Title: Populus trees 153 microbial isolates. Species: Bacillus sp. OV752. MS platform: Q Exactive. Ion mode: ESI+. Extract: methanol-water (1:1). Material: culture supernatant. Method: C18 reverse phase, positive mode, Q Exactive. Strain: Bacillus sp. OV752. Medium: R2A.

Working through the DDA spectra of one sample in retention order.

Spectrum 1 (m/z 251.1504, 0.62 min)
Strong, above 25% of base peak at m/z 137.0459 [C5H5N4O+], 251.1504 [C12H19N4O2+ precursor].
Weak, below 25% at m/z 110.0714 [C5H8N3+], 136.0619, 138.0491, 138.0662, 166.0612 [C7H8N3O2+], 178.1340 [C10H16N3+], 223.1555 [C11H19N4O+], 234.1239 [C12H16N3O2+].
Assignment: Ion C12H19N4O2+, likely [M+H]+ of C12H18N4O2; structure open. Estimated probability 0.91.
Ranked candidates for C12H18N4O2 [M+H]+: Cyclo(histidyl-leucyl), CC(C)CC1NC(=O)C(Cc2cnc[nH]2)NC1=O 0.20 | none of these 0.80

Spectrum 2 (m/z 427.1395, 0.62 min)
Strong, above 25% of base peak at m/z 136.0618 [C5H6N5+], 144.0656 [C6H10NO3+].
Weak, below 25% at m/z 118.0321 [C4H8NOS+], 134.0271 [C4H8NO2S+], 137.0652, 160.0428 [C6H10NO2S+], 169.0319 [C8H9O2S+], 176.0377 [C6H10NO3S+], 186.0584 [C8H12NO2S+], 232.0640 [C9H14NO4S+], 256.0640, 274.0745.
Assignment: Ion C16H23N6O6S+, likely [M+H]+ of C16H22N6O6S; structure open. Likely class: 5'-deoxyribonucleosides. Estimated probability 0.94.
Ranked candidates for C16H22N6O6S [M+H]+: CC(=O)NC(CCSCC1OC(n2cnc3c(N)ncnc32)C(O)C1O)C(=O)O (in silico) 0.21 | none of these 0.79

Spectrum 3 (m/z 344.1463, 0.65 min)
Strong, above 25% of base peak at m/z 102.0550 [C4H8NO2+], 148.0605 [C5H10NO4+], 169.1337 [C9H17N2O+], 197.0921 [C9H13N2O3+].
Weak, below 25% at m/z 116.0706 [C5H10NO2+], 127.0867 [C6H11N2O+], 130.0499 [C5H8NO3+], 155.0816 [C7H11N2O2+], 170.0813 [C8H12NO3+], 197.1284 [C10H17N2O2+], 198.0955, 211.1079 [C10H15N2O3+], 227.1026 [C10H15N2O4+], 247.1289 [C10H19N2O5+].
Assignment: Ion C14H22N3O7+, likely [M+H]+ of C14H21N3O7; structure open. Estimated probability 0.96.

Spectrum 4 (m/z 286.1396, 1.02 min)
Strong, above 25% of base peak at m/z 211.1078 [C10H15N2O3+].
Weak, below 25% at m/z 110.0714 [C5H8N3+], 141.1022 [C7H13N2O+], 169.0972 [C8H13N2O2+], 197.0921 [C9H13N2O3+], 212.1104, 257.1397, 286.1388 [C12H20N3O5+ precursor].
Assignment: Ion C12H20N3O5+, likely [M+H]+ of C12H19N3O5; structure open. Estimated probability 0.76.

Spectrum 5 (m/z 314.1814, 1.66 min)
Strong, above 25% of base peak at m/z 103.0391 [C4H7O3+], 133.0860 [C6H13O3+], 297.1550 [C12H25O8+].
Weak, below 25% at m/z 103.0754 [C5H11O2+], 131.0704 [C6H11O3+], 147.0653 [C6H11O4+], 163.0967 [C7H15O4+], 165.1123 [C7H17O4+], 175.0967, 177.1123 [C8H17O4+], 191.0915, 251.1494 [C11H23O6+], 269.1598 [C11H25O7+], 279.1442 [C12H23O7+].
Assignment: Ion C12H28NO8+, likely [M+NH4]+ of C12H24O8; structure open. Estimated probability 0.97.

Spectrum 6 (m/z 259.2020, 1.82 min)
Strong, above 25% of base peak at m/z 259.2019 [C13H27N2O3+ precursor].
Weak, below 25% at m/z 101.1074 [C5H13N2+], 102.0914 [C5H12NO+], 114.0915 [C6H12NO+], 119.1180 [C5H15N2O+], 123.0805 [C8H11O+], 184.0065, 190.9878, 202.0169, 214.0532, 218.0486, 224.1648 [C13H22NO2+], 241.1912 [C13H25N2O2+], 242.1753 [C13H24NO3+].
Assignment: Ion formula C13H27N2O3+; adduct and structure open. Estimated probability 0.97.

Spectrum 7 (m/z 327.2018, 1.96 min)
Strong, above 25% of base peak at m/z 133.0860 [C6H13O3+].
Weak, below 25% at m/z 116.0708, 134.0893, 136.0756, 177.1124 [C8H17O4+], 183.1494, 197.0921, 211.1441, 213.1232, 215.1391, 239.1391, 281.1498, 310.1758, 327.2019 [C14H31O8+ precursor].
Assignment: [M+H]+ of C14H30O8: heptaethylene glycol, OCCOCCOCCOCCOCCOCCOCCO. Estimated probability 1.00.
Ranked candidates for C14H30O8 [M+H]+: heptaethylene glycol, OCCOCCOCCOCCOCCOCCOCCO 1.00 | none of these 0.00

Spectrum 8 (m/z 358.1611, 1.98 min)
Strong, above 25% of base peak at m/z 103.0390 [C4H7O3+], 132.1020 [C6H14NO2+], 133.0860 [C6H13O3+], 209.0558 [C9H9N2O4+], 226.1188 [C10H16N3O3+], 227.0664 [C9H11N2O5+], 247.1290 [C10H19N2O5+], 294.1450 [C14H20N3O4+].
Weak, below 25% at m/z 147.0653 [C6H11O4+], 177.1123 [C8H17O4+], 180.1133 [C9H14N3O+], 181.0609 [C8H9N2O3+], 312.1557 [C14H22N3O5+], 341.1808.
Assignment: Ion C15H24N3O7+, likely [M+H]+ of C15H23N3O7; structure open. Estimated probability 0.86.
